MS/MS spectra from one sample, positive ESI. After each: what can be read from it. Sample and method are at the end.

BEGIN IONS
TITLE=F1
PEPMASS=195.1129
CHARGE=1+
89.060 3
107.086 4
135.081 3
136.076 4 C8H10NO+ (loss of C2H5NO)
149.096 5
150.092 31 C9H12NO+ (loss of CH3NO)
167.118 5 C9H15N2O+ (loss of CO)
177.102 100 C10H13N2O+ (loss of H2O)
178.086 24 C10H12NO2+ (loss of NH3)
195.113 81 C10H15N2O2+ precursor
END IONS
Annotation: The ion is C10H15N2O2+. (p = 1.00). It comes off at 2.9 min.

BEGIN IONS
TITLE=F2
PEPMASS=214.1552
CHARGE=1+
86.060 8 C4H8NO+
87.044 14 C4H7O2+
104.071 8 C4H10NO2+
126.128 2
128.082 5 C5H10N3O+ (loss of C5H10O)
129.066 3
141.001 3
146.093 93 C5H12N3O2+ (loss of C5H8)
214.155 100 C10H20N3O2+ precursor
END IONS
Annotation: Likely formula C10H19N3O2 ([M+H]+, ion C10H20N3O2+). (p = 0.99). It comes off at 3.7 min.
Structure candidates for C10H19N3O2 [M+H]+, most likely first: 21% CC(C)=CCNC(N)=NCCCC(=O)O; 10% N-(3-carboxypropyl)-N-(3-methyl-2-butenyl) guanidine, CC(C)=CCN(CCCC(=O)O)C(=N)N; 6% CC(C)=CCOC(=O)CCCN=C(N)N (in silico); 63% not listed

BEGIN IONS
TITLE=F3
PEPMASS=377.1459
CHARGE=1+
81.034 3 C5H5O+
99.044 7 C5H7O2+
172.087 9 C10H10N3+
200.082 3 C11H10N3O+
216.077 6 C11H10N3O2+
243.088 100 C12H11N4O2+ from *n1c2nc(=O)nc(O)c-2nc2cc(C)c(C)cc21
359.126 5
359.165 2
377.146 89 C17H21N4O6+ precursor
END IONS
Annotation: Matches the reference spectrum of Riboflavin. Formula C17H20N4O6, ion [M+H]+, structure n1c(O)c2nc3cc(C)c(C)cc3n(CC(O)C(O)C(O)CO)c-2nc1=O. It comes off at 3.8 min.

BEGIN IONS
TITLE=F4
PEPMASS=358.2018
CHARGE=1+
123.105 4
148.112 3 C10H14N+
217.087 1 C13H13O3+
305.139 1
312.197 1 C20H26NO2+ (loss of CH2O2)
323.112 2
323.148 2
326.175 2 C20H24NO3+ (loss of CH4O)
340.160 2
358.202 100 C21H28NO4+ precursor
END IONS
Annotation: The ion is C21H28NO4+. (p = 0.98). It comes off at 3.9 min.

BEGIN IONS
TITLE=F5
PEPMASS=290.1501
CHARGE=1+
84.045 3
130.050 3
144.081 100 C10H10N+
161.107 7 C10H13N2+
169.086 3
227.118 5 C14H15N2O+ (loss of CH5NO2)
273.124 7 C15H17N2O3+ (loss of NH3)
290.147 14 C15H20N3O3+ precursor
END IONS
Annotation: The ion is C15H20N3O3+. (p = 1.00). It comes off at 4.0 min.

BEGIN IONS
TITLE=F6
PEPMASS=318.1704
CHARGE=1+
196.113 9 C14H14N+
198.128 16 C14H16N+
212.107 12 C14H14NO+
214.123 8 C14H16NO+
240.139 8 C16H18NO+ (loss of C2H6O3)
258.149 28 C16H20NO2+ (loss of C2H4O2)
274.181 14 C17H24NO2+ (loss of CO2)
300.160 42 C18H22NO3+ (loss of H2O)
300.196 8
318.171 100 C18H24NO4+ precursor
END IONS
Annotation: The ion is C18H24NO4+. (p = 1.00). It comes off at 4.1 min.

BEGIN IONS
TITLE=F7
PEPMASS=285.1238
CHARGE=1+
212.095 2
224.095 3
225.139 5
239.118 100 C15H15N2O+ (loss of CH2O2)
239.153 5
241.135 2
257.129 14 C15H17N2O2+ (loss of CO)
267.077 2
270.100 2
285.124 41 C16H17N2O3+ precursor
END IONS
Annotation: Likely formula C16H16N2O3 ([M+H]+, ion C16H17N2O3+). (p = 0.73). It comes off at 4.2 min.

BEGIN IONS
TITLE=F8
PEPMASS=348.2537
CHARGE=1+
124.076 4 C7H10NO+
133.101 3 C10H13+
169.086 6 C9H13O3+
207.139 5 C13H19O2+
286.154 3
330.137 7
330.171 5
330.207 6
330.244 7 C21H32NO2+ (loss of H2O)
348.255 100 C21H34NO3+ precursor
END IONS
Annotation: The ion is C21H34NO3+. (p = 0.98). It comes off at 4.2 min.

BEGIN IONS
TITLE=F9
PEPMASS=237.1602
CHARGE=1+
163.123 8 C10H15N2+ (loss of C3H6O2)
164.107 4
174.128 12 C12H16N+ (loss of CH5NO2)
176.144 100 C12H18N+ (loss of CH3NO2)
177.091 3
192.102 4 C11H14NO2+ (loss of C2H7N)
202.123 62 C13H16NO+ (loss of H2O + NH3)
219.150 10 C13H19N2O+ (loss of H2O)
220.134 54 C13H18NO2+ (loss of NH3)
237.160 27 C13H21N2O2+ precursor
END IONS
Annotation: The ion is C13H21N2O2+. (p = 0.97). It comes off at 4.3 min.

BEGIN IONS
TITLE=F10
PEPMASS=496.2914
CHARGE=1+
109.065 4 C7H9O+
114.092 12 C6H12NO+
138.092 12 C8H12NO+
140.108 3
219.102 6 C13H15O3+
237.113 12 C13H17O4+
442.259 3
460.270 33 C26H38NO6+ (loss of 2 H2O)
461.183 4
478.281 100 C26H40NO7+ (loss of H2O)
END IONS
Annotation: The ion is C26H42NO8+. (p = 1.00). It comes off at 4.5 min.

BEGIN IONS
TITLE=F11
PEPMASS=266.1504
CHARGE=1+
123.080 8 C8H11O+
136.112 8 C9H14N+
178.123 100 C11H16NO+ (loss of C2H4N2O2)
206.118 15 C12H16NO2+ (loss of CH4N2O)
207.113 71 C11H15N2O2+ (loss of C2H5NO)
220.134 6
248.128 10
248.163 7
249.124 71 C13H17N2O3+ (loss of NH3)
266.150 88 C13H20N3O3+ precursor
END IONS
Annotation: Ion formula probably C13H20N3O3+. (p = 0.81). It comes off at 4.5 min.

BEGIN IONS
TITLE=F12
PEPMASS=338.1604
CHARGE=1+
123.044 11 C7H7O2+
153.091 12 C9H13O2+
169.050 18 C8H9O4+
229.123 14 C15H17O2+
257.118 23 C16H17O3+ (loss of CH7NO3)
275.128 37 C16H19O4+ (loss of CH5NO2)
303.123 37 C17H19O5+ (loss of H2O + NH3)
320.152 12
321.134 100 C17H21O6+ (loss of NH3)
338.161 45 C17H24NO6+ precursor
END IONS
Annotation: The ion is C17H24NO6+. (p = 1.00). It comes off at 4.7 min.

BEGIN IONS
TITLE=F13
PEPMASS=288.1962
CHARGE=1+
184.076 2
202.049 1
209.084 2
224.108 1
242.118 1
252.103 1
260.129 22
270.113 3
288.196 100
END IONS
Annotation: Unknown. It comes off at 4.8 min.

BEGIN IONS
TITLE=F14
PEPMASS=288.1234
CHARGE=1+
183.117 2
184.076 10 C12H10NO+
202.050 3
209.084 8
224.107 8 C15H14NO+ (loss of CH2O2 + H2O)
242.118 6 C15H16NO2+ (loss of CH2O2)
252.103 3
260.129 100 C15H18NO3+ (loss of CO)
270.113 14 C16H16NO3+ (loss of H2O)
288.125 95 C16H18NO4+ precursor
END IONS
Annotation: Likely formula C16H17NO4 ([M+H]+, ion C16H18NO4+). (p = 0.73). It comes off at 4.8 min.

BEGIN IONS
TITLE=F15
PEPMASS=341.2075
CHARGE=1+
180.138 13 C11H18NO+
249.197 12 C15H25N2O+ (loss of C2H4O4)
262.180 15 C16H24NO2+ (loss of CH5NO3)
277.191 16 C16H25N2O2+ (loss of CH2O2 + H2O)
279.207 15 C16H27N2O2+ (loss of CH2O3)
280.191 11 C16H26NO3+ (loss of CH3NO2)
295.202 49 C16H27N2O3+ (loss of CH2O2)
305.188 12
323.199 11
341.208 100 C17H29N2O5+ precursor
END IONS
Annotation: Likely formula C17H28N2O5 ([M+H]+, ion C17H29N2O5+). (p = 0.80). It comes off at 5.4 min.

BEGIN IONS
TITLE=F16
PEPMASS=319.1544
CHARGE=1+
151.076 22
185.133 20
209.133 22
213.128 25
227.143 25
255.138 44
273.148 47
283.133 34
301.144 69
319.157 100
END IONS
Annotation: Unassigned. It comes off at 5.7 min.

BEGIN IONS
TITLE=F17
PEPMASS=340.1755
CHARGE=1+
217.123 18 C14H17O2+
231.138 25 C15H19O2+
235.133 13 C14H19O3+
259.133 70 C16H19O3+ (loss of CH7NO3)
277.144 100 C16H21O4+ (loss of CH5NO2)
287.128 25 C17H19O4+ (loss of 2 H2O + NH3)
295.154 18
305.139 58 C17H21O5+ (loss of H2O + NH3)
323.149 68 C17H23O6+ (loss of NH3)
340.177 23 C17H26NO6+ precursor
END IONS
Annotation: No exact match. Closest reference: Ambrosic acid, C=C(C(=O)O)C1CC2(C)C(=O)CCC23OC1CC3C ([M+NH4]+ 282.1700), shifted by +58.0055 (+C2H2O2). That gives C17H22O6 ([M+NH4]+). The scaffold is a hypothesis. It comes off at 5.9 min.

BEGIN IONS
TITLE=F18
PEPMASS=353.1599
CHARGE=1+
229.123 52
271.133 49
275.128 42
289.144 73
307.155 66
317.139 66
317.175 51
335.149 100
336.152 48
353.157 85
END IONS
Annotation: Unassigned. It comes off at 6.1 min.

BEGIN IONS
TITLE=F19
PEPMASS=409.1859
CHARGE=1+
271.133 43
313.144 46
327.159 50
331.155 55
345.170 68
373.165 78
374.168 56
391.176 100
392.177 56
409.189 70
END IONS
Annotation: Unassigned. It comes off at 6.2 min.

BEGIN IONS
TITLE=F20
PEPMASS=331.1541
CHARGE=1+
157.101 22 C12H13+
201.091 18 C13H13O2+
239.143 19 C17H19O+ (loss of C2H4O4)
257.154 19 C17H21O2+ (loss of C2H2O3)
267.138 25 C18H19O2+ (loss of CH2O2 + H2O)
285.149 45 C18H21O3+ (loss of CH2O2)
295.133 17 C19H19O3+ (loss of 2 H2O)
313.144 78 C19H21O4+ (loss of H2O)
313.180 18
331.154 100 C19H23O5+ precursor
END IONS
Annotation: The ion is C19H23O5+. (p = 1.00). It comes off at 6.4 min.

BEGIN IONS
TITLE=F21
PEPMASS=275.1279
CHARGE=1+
83.049 9 C5H7O+
145.065 11 C10H9O+
157.065 9 C11H9O+
173.060 15 C11H9O2+
175.076 30 C11H11O2+
183.117 6 C14H15+ (loss of C2H4O4)
187.076 5 C12H11O2+ (loss of C4H8O2)
201.128 9 C14H17O+ (loss of C2H2O3)
229.123 100 C15H17O2+ (loss of CH2O2)
275.128 24 C16H19O4+ precursor
END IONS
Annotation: The ion is C16H19O4+. (p = 0.99). It comes off at 6.9 min.

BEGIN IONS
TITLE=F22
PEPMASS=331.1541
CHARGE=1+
109.029 42 C6H5O2+
161.132 40 C12H17+
175.112 48 C12H15O+
203.107 38 C13H15O2+
213.128 47 C15H17O+
229.123 64 C15H17O2+
231.138 100 C15H19O2+
285.185 83
313.180 77
331.153 98 C19H23O5+ precursor
END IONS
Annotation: The ion is C19H23O5+. (p = 0.99). It comes off at 7.2 min.

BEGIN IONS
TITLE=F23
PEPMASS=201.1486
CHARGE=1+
79.055 12 C6H7+
81.070 99 C6H9+
83.086 39 C6H11+
95.086 100 C7H11+
97.101 25 C7H13+
105.070 20 C8H9+ (loss of C3H12O3)
107.086 33 C8H11+ (loss of C3H10O3)
137.133 86 C10H17+ (loss of CH2O2 + H2O)
147.117 54 C11H15+ (loss of 3 H2O)
201.148 72 C11H21O3+ precursor
END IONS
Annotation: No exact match. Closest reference: Brassylic acid, O=C(O)CCCCCCCCCCCC(=O)O ([M+H-H2O]+ 227.1642), shifted by -26.0157 (-C2H2). That gives C11H21O3+. The formula is firmer than the structure. It comes off at 7.4 min.

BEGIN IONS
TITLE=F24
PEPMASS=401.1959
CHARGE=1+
201.091 57 C13H13O2+
251.143 40 C18H19O+
279.138 29 C19H19O2+
295.170 30 C20H23O2+
319.169 43 C22H23O2+ (loss of CH6O4)
323.164 22 C21H23O3+ (loss of C2H6O3)
337.181 34 C22H25O3+ (loss of CH2O2 + H2O)
365.176 32
383.185 31 C23H27O5+ (loss of H2O)
401.197 100 C23H29O6+ precursor
END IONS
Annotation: Ion formula probably C23H29O6+. (p = 0.65). It comes off at 7.4 min.

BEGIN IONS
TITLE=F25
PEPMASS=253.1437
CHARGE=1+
121.101 15 C9H13+
139.076 9
161.133 15 C12H17+ (loss of C2H4O4)
189.091 31
189.128 21 C13H17O+ (loss of CH2O2 + H2O)
207.103 18
207.138 100 C13H19O2+ (loss of CH2O2)
217.123 7 C14H17O2+ (loss of 2 H2O)
235.133 76 C14H19O3+ (loss of H2O)
253.144 26 C14H21O4+ precursor
END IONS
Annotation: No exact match. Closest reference: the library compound, CC(C(=O)O)=C1CCC2(C)CCC(O)C(C)C2C1=O ([M+H]+ 267.1591), shifted by -14.0157 (-CH2). So [M+H]+ of C14H20O4. Suggests one CH2 fewer (demethylated form or lower homolog). The formula is firmer than the structure. It comes off at 7.5 min.

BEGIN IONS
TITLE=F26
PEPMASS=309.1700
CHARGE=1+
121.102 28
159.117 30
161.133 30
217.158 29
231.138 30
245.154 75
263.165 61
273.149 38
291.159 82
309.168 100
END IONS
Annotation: No confident match or formula. It comes off at 7.8 min.

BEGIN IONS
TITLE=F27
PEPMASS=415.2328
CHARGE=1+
81.070 11 C6H9+
83.086 24 C6H11+
93.070 11 C7H9+
97.101 88 C7H13+
107.086 22 C8H11+
125.096 100 C8H13O+
135.081 11 C9H11O+
189.112 71 C9H17O4+
227.128 62 C12H19O4+
415.228 37 C21H35O8+ precursor
END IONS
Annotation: The ion is C21H35O8+. (p = 0.94). It comes off at 8.0 min.

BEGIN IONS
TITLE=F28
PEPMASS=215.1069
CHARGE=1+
95.086 11 C7H11+
97.065 8 C6H9O+
109.101 8
121.101 8
123.081 21 C8H11O+ (loss of C6H4O)
131.086 5 C10H11+ (loss of C4H4O2)
132.903 4
144.094 6 C11H12+•
159.117 16 C12H15+ (loss of C2O2)
215.107 100 C14H15O2+ precursor
END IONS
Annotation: The ion is C14H15O2+. (p = 0.97). It comes off at 8.7 min.

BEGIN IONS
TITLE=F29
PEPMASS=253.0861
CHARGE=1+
95.049 3
105.034 100 C7H5O+
207.081 3
235.076 72 C16H11O2+ (loss of H2O)
END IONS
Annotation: The ion is C16H13O3+. (p = 1.00). It comes off at 9.1 min.

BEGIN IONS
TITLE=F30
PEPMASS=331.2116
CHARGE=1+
83.049 15 C5H7O+
83.086 13 C6H11+
101.060 80 C5H9O2+
107.086 12 C8H11+
111.044 100 C6H7O2+
129.055 69 C6H9O3+
147.065 49 C6H11O4+
149.133 50 C11H17+
167.143 46 C11H19O+
185.154 32 C11H21O2+
END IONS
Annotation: Likely formula C17H30O6 ([M+H]+, ion C17H31O6+). (p = 0.97). It comes off at 9.2 min.
Structure candidates for C17H30O6 [M+H]+, most likely first: 8% O=C(O)CCCCCCCCCCOC(=O)CCCCC(=O)O (in silico); 3% CCCCCCCCC(CC(=O)O)OC(=O)CCCCC(=O)O (in silico); 89% not listed

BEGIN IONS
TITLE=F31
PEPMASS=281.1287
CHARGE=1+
235.123 24 C16H15N2+ (loss of CH2O2)
235.171 2
263.118 100 C17H15N2O+ (loss of H2O)
281.129 27 C17H17N2O2+ precursor
END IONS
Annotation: Likely formula C17H16N2O2 ([M+H]+, ion C17H17N2O2+). (p = 0.74). It comes off at 9.3 min.
Structure candidates for C17H16N2O2 [M+H]+, most likely first: 32% 4-(1-phenylbenzimidazol-2-yl)butanoic acid, O=C(O)CCCc1nc2ccccc2n1-c1ccccc1; 5% 3-hydroxy-1,7-dimethyl-5-phenyl-3H-1,4-benzodiazepin-2-one, Cc1ccc2c(c1)C(c1ccccc1)=NC(O)C(=O)N2C; 4% CN1C(=O)C(=CNc2cccc(CO)c2)c2ccccc21; 59% not listed

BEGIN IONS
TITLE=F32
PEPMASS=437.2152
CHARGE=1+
119.086 2 C9H11+
121.101 2 C9H13+
133.101 1 C10H13+
219.136 4 C12H20NaO2+
263.125 2 C13H20NaO4+
329.172 8 C18H26NaO4+
361.199 23 C19H30NaO5+ (loss of C2H4O3)
401.232 2
405.189 33 C20H30NaO7+ (loss of CH4O)
437.215 100 C21H34NaO8+ precursor
END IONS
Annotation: Likely formula C21H34O8 ([M+Na]+, ion C21H34NaO8+). (p = 0.94). It comes off at 9.4 min.

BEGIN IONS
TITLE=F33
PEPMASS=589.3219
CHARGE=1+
83.086 28 C6H11+
97.101 36 C7H13+
125.096 52 C8H13O+
175.097 30 C8H15O4+
189.113 48 C9H17O4+
213.112 42 C11H17O4+
227.128 100 C12H19O4+
383.207 38 C20H31O7+
397.222 28 C21H33O7+
401.218 45 C20H33O8+
END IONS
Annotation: The ion is C29H49O12+. (p = 1.00). It comes off at 9.5 min.

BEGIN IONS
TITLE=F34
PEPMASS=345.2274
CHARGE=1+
81.070 13 C6H9+
83.049 20 C5H7O+
83.086 12 C6H11+
101.060 92 C5H9O2+
111.044 100
129.055 81 C6H9O3+
147.065 57 C6H11O4+
163.148 55 C12H19+
181.159 47 C12H21O+
199.169 37
END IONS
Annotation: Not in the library, but it fragments like 3-hydroxylauroyl glutamic acid (CCCCCCCCCC(O)CC(=O)NC(CCC(=O)O)C(=O)O) offset by -0.9952 = +CH -N. Ion C18H33O6+, neutral C18H32O6. The formula is firmer than the structure. It comes off at 9.6 min.

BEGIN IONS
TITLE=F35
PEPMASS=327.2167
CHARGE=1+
83.049 22 C5H7O+
83.086 15 C6H11+
101.060 89 C5H9O2+
107.086 16 C8H11+
111.044 100
121.101 12 C9H13+
129.055 71 C6H9O3+
147.065 32 C6H11O4+
163.148 44 C12H19+
181.159 28 C12H21O+
END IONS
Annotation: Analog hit: 3-hydroxylauroyl glutamic acid | CCCCCCCCCC(O)CC(=O)NC(CCC(=O)O)C(=O)O | [M+H-H2O]+ | delta -0.9952 | +CH -N. That gives C18H31O5+. The formula is firmer than the structure. It comes off at 9.6 min.

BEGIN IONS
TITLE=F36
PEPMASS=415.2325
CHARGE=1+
83.086 22 C6H11+
97.101 86 C7H13+
107.086 27 C8H11+
125.096 100 C8H13O+
189.112 71 C9H17O4+
227.128 59 C12H19O4+
345.097 29
397.129 12
397.224 13
415.236 33 C21H35O8+ precursor
END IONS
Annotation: The ion is C21H35O8+. (p = 0.94). It comes off at 9.6 min.

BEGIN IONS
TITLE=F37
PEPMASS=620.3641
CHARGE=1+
97.101 28 C7H13+
125.096 49 C8H13O+
153.091 18 C9H13O2+
189.112 48 C9H17O4+
227.128 100 C12H19O4+
245.139 11 C12H21O5+
397.223 51 C21H33O7+
415.233 60 C21H35O8+
567.318 19 C30H47O10+ (loss of 2 H2O + NH3)
585.327 16 C30H49O11+ (loss of H2O + NH3)
END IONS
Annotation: Ion formula probably C30H54NO12+. It comes off at 9.6 min.

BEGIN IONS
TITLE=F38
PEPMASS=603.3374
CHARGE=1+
97.101 38 C7H13+
125.096 50 C8H13O+
153.091 22 C9H13O2+
189.112 54 C9H17O4+
227.128 100 C12H19O4+
245.139 13 C12H21O5+
379.212 11 C21H31O6+
397.223 54 C21H33O7+
415.233 60 C21H35O8+
567.320 15
END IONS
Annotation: The ion is C30H51O12+. (p = 0.97). It comes off at 9.7 min.

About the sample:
Source given for the study: environmental samples
Mass spectrometer: Q Exactive
Study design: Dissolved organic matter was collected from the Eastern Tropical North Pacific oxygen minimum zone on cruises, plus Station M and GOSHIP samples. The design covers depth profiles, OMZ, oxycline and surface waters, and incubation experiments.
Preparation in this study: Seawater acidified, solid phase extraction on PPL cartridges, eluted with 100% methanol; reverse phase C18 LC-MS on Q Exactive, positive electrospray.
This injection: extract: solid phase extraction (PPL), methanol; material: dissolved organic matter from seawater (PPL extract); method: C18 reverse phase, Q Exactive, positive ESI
Study: Lab ETNP 2017 and 2018
